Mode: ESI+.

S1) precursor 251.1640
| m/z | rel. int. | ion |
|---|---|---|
| 205.1586 | 36 | C14H21O+ (loss of CH2O2) |
| 186.9277 | 20 |  |
| 107.0856 | 65 | C8H11+ |
| 92.0264 | 13 | C6H4O+• |
| 83.0495 | 100 | C5H7O+ |
Annotation: Ion formula C15H23O3+; adduct and structure open. Class: Prenol lipids. Estimated probability 1.00.

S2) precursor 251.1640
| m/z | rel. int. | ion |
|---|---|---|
| 205.1585 | 46 | C14H21O+ (loss of CH2O2) |
| 186.9276 | 24 |  |
| 107.0855 | 70 | C8H11+ |
| 83.0496 | 100 | C5H7O+ |
Annotation: Ion formula C15H23O3+; adduct and structure open. Class: Prenol lipids. Estimated probability 1.00.

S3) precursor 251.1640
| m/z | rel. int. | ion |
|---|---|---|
| 205.1577 | 45 |  |
| 186.9272 | 38 |  |
| 119.0851 | 25 | C9H11+ |
| 107.0854 | 73 | C8H11+ |
| 92.0256 | 16 | C6H4O+• |
| 83.0494 | 100 | C5H7O+ |
Annotation: Ion formula C15H23O3+; adduct and structure open. Class: Prenol lipids. Estimated probability 1.00.

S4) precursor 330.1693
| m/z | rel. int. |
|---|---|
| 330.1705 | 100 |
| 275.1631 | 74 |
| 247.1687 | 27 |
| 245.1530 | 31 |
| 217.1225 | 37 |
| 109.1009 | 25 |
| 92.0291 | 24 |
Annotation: No confident match or formula.

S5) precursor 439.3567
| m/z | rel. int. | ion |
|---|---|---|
| 439.3584 | 100 | C30H47O2+ precursor |
| 203.1794 | 96 | C15H23+ |
| 191.1791 | 76 | C14H23+ |
| 189.1633 | 55 | C14H21+ |
| 135.1169 | 30 | C10H15+ |
| 119.0856 | 37 | C9H11+ |
| 109.1012 | 41 | C8H13+ |
| 107.0857 | 27 | C8H11+ |
| 95.0857 | 52 | C7H11+ |
| 92.0300 | 31 |  |
Annotation: Ion formula C30H47O2+; adduct and structure open. Class: Prenol lipids. Estimated probability 1.00.

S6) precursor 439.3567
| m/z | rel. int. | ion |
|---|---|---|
| 439.3578 | 78 | C30H47O2+ precursor |
| 203.1792 | 93 | C15H23+ |
| 191.1797 | 100 | C14H23+ |
| 92.0308 | 45 |  |
| 92.0258 | 49 | C6H4O+• |
Annotation: Ion formula C30H47O2+; adduct and structure open. Class: Prenol lipids. Estimated probability 0.97.
Possible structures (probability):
- Maprounic acid b805169k075, CC1CCC2(C)CCC3(C)C(=CCC4C5(C)CCC(O)C(C)(C)C5CCC43C)C2C1C(=O)O as [M+H-H2O]+ 0.14
- CC1CCC2(C(=O)O)CCC3(C)C(=CCC4C5(C)CC=CC(C)(C)C5CCC43C)C2C1C as [M+H]+ 0.05
- Dulcioic acid, CC1C(C(=O)O)CCC2(C)CCC3(C)C(=CCC4C5(C)CCC(O)C(C)(C)C5CCC43C)C12 as [M+H-H2O]+ 0.04
- Oleanolic acid, CC1(C)CCC2(C(=O)O)CCC3(C)C(=CCC4C5(C)CCC(O)C(C)(C)C5CCC43C)C2C1 as [M+H-H2O]+ 0.04
- other 0.73

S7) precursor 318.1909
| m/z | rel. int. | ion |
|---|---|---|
| 240.9876 | 17 |  |
| 180.9839 | 23 |  |
| 162.9735 | 8 |  |
| 113.0597 | 100 | C6H9O2+ |
| 84.9600 | 14 |  |
| 55.0186 | 21 | C3H3O+ |
Annotation: Ion C15H28NO6+, likely [M+NH4]+ of C15H24O6; structure open. Estimated probability 0.94.
Possible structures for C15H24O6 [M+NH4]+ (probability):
- 2-[2-(2-prop-2-enoyloxypropoxy)propoxy]propyl prop-2-enoate, C=CC(=O)OCC(C)OCC(C)OCC(C)OC(=O)C=C 0.18
- C=CC(=O)OCC(C)OCC(C)OC(C)COC(=O)C=C 0.17
- C=CC(=O)OC(C)COCC(C)OCC(C)OC(=O)C=C 0.04
- other 0.61

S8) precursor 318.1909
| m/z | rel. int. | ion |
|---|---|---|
| 240.9877 | 23 |  |
| 180.9841 | 30 |  |
| 162.9738 | 18 |  |
| 113.0596 | 100 | C6H9O2+ |
| 84.9599 | 15 |  |
| 55.0186 | 17 | C3H3O+ |
Annotation: Ion C15H28NO6+, likely [M+NH4]+ of C15H24O6; structure open. Estimated probability 0.94.
Possible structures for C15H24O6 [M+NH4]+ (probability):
- 2-[2-(2-prop-2-enoyloxypropoxy)propoxy]propyl prop-2-enoate, C=CC(=O)OCC(C)OCC(C)OCC(C)OC(=O)C=C 0.18
- C=CC(=O)OCC(C)OCC(C)OC(C)COC(=O)C=C 0.17
- C=CC(=O)OC(C)COCC(C)OCC(C)OC(=O)C=C 0.04
- other 0.61

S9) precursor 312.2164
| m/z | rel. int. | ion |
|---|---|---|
| 277.1793 | 100 | C17H25O3+ (loss of H2O + NH3) |
| 259.1686 | 18 | C17H23O2+ (loss of 2 H2O + NH3) |
| 231.1739 | 7 | C16H23O+ (loss of CH7NO3) |
| 161.1322 | 6 | C12H17+ |
| 151.0751 | 84 | C9H11O2+ |
| 139.1114 | 11 | C9H15O+ |
| 123.0802 | 6 | C8H11O+ |
| 107.0852 | 5 | C8H11+ |
| 105.0697 | 8 | C8H9+ |
| 79.0546 | 9 | C6H7+ |
Annotation: Ion formula C17H30NO4+; adduct and structure open. Estimated probability 1.00.

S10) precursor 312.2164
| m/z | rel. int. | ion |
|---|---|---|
| 277.1793 | 100 | C17H25O3+ (loss of H2O + NH3) |
| 259.1689 | 19 | C17H23O2+ (loss of 2 H2O + NH3) |
| 231.1739 | 7 | C16H23O+ (loss of CH7NO3) |
| 161.1322 | 6 | C12H17+ |
| 151.0751 | 72 | C9H11O2+ |
| 139.1115 | 10 | C9H15O+ |
| 123.0804 | 6 | C8H11O+ |
| 107.0854 | 4 | C8H11+ |
| 105.0697 | 8 | C8H9+ |
| 79.0545 | 7 | C6H7+ |
Annotation: Ion C17H30NO4+, likely [M+NH4]+ of C17H26O4; structure open. Estimated probability 0.99.

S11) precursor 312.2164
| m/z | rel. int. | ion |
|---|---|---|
| 277.1800 | 100 | C17H25O3+ (loss of H2O + NH3) |
| 259.1690 | 15 | C17H23O2+ (loss of 2 H2O + NH3) |
| 231.1746 | 8 | C16H23O+ (loss of CH7NO3) |
| 151.0755 | 89 | C9H11O2+ |
| 139.1121 | 13 | C9H15O+ |
| 123.0806 | 8 | C8H11O+ |
| 105.0698 | 9 | C8H9+ |
| 95.0858 | 6 | C7H11+ |
| 79.0546 | 9 | C6H7+ |
| 79.0217 | 5 |  |
Annotation: Ion formula C17H30NO4+; adduct and structure open. Estimated probability 1.00.

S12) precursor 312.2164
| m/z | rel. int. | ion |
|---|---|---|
| 277.1794 | 100 | C17H25O3+ (loss of H2O + NH3) |
| 259.1685 | 20 | C17H23O2+ (loss of 2 H2O + NH3) |
| 161.1325 | 6 | C12H17+ |
| 151.0751 | 85 | C9H11O2+ |
| 139.1121 | 9 | C9H15O+ |
| 123.0808 | 10 | C8H11O+ |
| 121.1009 | 6 | C9H13+ |
| 107.0855 | 6 | C8H11+ |
| 105.0700 | 11 | C8H9+ |
| 79.0545 | 8 | C6H7+ |
Annotation: Ion formula C17H30NO4+; adduct and structure open. Estimated probability 1.00.
